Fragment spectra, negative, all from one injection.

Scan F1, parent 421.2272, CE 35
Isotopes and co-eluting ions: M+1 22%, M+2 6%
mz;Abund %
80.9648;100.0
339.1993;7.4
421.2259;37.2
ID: Likely formula C20H38O7S ([M-H]-, ion C20H37O7S-). Class: Fatty Acyls. Confidence 0.98. Retention 0.9 min.
Ranked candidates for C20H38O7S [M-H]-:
0.30 Docusate, CCCCC(CC)COC(=O)CC(C(=O)OCC(CC)CCCC)S(=O)(=O)O
0.08 1,4-dioctoxy-1,4-dioxobutane-2-sulfonic acid, CCCCCCCCOC(=O)CC(C(=O)OCCCCCCCC)S(=O)(=O)O
0.07 CC(COC(=O)CC(C(=O)OCC(C)CC(C)(C)C)S(=O)(=O)O)CC(C)(C)C
0.04 1,4-di(octan-4-yloxy)-1,4-dioxobutane-2-sulfonic acid, CCCCC(CCC)OC(=O)CC(C(=O)OC(CCC)CCCC)S(=O)(=O)O
0.04 2,3-bis(2-ethylhexyl)-2-sulfobutanedioic acid, CCCCC(CC)CC(C(=O)O)C(CC(CC)CCCC)(C(=O)O)S(=O)(=O)O
0.47 not listed
Assigned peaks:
421.2259 C20H37O7S- precursor
339.1993 C19H31O3S- (CH6O4 lost)
80.9648 HO3S-

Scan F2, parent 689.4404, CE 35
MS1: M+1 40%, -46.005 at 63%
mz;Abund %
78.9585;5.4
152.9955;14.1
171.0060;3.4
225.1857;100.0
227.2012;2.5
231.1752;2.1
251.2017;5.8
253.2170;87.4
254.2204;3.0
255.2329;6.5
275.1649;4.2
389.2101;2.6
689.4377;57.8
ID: phosphatidylglycerol (or its isomer BMP); PG 14:1_16:1; C36H67O10P; [M-H]-. Chain lengths come from the fragments; sn-positions and double-bond positions are open. Retention 1.0 min.
Assigned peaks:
689.4377 C36H66O10P- precursor
275.1649 C17H23O3-
255.2329 C16H31O2-
253.2170 C16H29O2-
251.2017 C16H27O2-
225.1857 C14H25O2-
152.9955 C3H6O5P-
78.9585 O3P-

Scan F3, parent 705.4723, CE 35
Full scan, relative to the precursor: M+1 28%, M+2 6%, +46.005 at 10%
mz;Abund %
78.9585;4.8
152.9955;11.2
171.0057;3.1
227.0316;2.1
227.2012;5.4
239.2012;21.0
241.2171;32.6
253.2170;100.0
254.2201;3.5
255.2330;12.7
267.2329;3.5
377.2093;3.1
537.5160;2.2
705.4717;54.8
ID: PG 31:1, C37H71O10P, [M-H]-; phosphatidylglycerol (or its isomer BMP) by its class-specific fragments. Only the total of carbons and double bonds is known. Retention 1.0 min.
Assigned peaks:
705.4717 C37H70O10P- precursor
255.2330 C16H31O2-
253.2170 C16H29O2-
241.2171 C15H29O2-
239.2012 C15H27O2-
227.2012 C14H27O2-
152.9955 C3H6O5P-
78.9585 O3P-

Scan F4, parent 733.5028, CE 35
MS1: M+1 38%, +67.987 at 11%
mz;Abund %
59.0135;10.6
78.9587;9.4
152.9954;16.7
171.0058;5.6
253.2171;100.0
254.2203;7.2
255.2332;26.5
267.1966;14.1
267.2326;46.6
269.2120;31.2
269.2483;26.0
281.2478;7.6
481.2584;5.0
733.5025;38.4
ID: Lipid: PG 33:1 (C39H75O10P, [M-H]-). Only the total of carbons and double bonds is known. Retention 1.0 min.
Assigned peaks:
733.5025 C39H74O10P- precursor
281.2478 C18H33O2-
269.2483 C17H33O2-
269.2120 C16H29O3-
267.2326 C17H31O2-
267.1966 C16H27O3-
253.2171 C16H29O2-
171.0058 C3H8O6P-
152.9954 C3H6O5P-
78.9587 O3P-
59.0135 C2H3O2-

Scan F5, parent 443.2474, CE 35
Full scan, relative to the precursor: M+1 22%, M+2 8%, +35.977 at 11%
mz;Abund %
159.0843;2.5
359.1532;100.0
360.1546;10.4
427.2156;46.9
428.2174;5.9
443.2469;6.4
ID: Formula only (level 4): C23H40O6S, [M-H]-. Retention 1.1 min.
Assigned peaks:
443.2469 C23H39O6S- precursor
427.2156 C22H35O6S- (CH4 lost)
359.1532 C17H27O6S- (C6H12 lost)

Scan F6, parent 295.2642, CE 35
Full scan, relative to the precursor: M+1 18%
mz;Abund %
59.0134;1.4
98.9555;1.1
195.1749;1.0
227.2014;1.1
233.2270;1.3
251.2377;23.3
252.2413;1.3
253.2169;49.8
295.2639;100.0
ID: Composition C19H35O2-; not identified further. Confidence 1.00. Retention 1.1 min.
Assigned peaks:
295.2639 C19H35O2- precursor
253.2169 C16H29O2- (C3H6 lost)
251.2377 C17H31O- (C2H4O lost)

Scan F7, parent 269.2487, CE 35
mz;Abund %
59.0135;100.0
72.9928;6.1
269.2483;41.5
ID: Composition C17H33O2-; not identified further. Confidence 0.93. Retention 1.1 min.
Assigned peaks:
269.2483 C17H33O2- precursor
59.0135 C2H3O2-

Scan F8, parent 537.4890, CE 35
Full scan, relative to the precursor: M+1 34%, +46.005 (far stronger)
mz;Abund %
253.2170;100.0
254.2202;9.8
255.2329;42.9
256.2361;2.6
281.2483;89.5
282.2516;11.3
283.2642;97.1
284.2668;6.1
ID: Composition C34H65O4-; not identified further. Class: Fatty Acyls. Confidence 1.00. Retention 1.1 min.
Assigned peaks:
283.2642 C18H35O2-
281.2483 C18H33O2-
255.2329 C16H31O2-
253.2170 C16H29O2-

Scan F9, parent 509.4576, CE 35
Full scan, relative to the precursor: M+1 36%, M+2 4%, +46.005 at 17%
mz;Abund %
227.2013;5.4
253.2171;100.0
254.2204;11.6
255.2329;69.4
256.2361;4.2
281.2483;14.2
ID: Level 4: C32H62O4 | [M-H]-. Retention 1.1 min.
Assigned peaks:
281.2483 C18H33O2-
255.2329 C16H31O2-
253.2171 C16H29O2-
227.2013 C14H27O2-

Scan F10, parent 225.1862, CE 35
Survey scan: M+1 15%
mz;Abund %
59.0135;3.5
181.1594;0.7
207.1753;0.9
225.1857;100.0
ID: Composition C14H25O2-; not identified further. Class: Fatty Acyls. May be an in-source fragment. Confidence 1.00. Retention 1.1 min.
Assigned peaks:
225.1857 C14H25O2- precursor
207.1753 C14H23O- (H2O lost)
181.1594 C12H21O- (C2H4O lost)
59.0135 C2H3O2- (C12H22 lost)

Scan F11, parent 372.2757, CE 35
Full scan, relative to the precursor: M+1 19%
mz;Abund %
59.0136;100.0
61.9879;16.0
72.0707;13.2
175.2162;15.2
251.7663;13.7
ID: Composition C20H38NO5-; not identified further. Confidence 0.97. Retention 1.1 min.
Assigned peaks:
59.0136 C2H3O2-

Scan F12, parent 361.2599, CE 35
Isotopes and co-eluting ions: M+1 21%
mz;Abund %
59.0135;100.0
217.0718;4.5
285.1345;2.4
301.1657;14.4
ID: Composition C19H37O6-; not identified further. Confidence 0.97. Retention 1.2 min.
Assigned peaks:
59.0135 C2H3O2-

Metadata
Species: Vibrio cholerae
Mass spectrometer: Thermo Fusion Orbitrap
Strain: N16961 background
Material: bacterial cells
Method: hilic neg
Sample: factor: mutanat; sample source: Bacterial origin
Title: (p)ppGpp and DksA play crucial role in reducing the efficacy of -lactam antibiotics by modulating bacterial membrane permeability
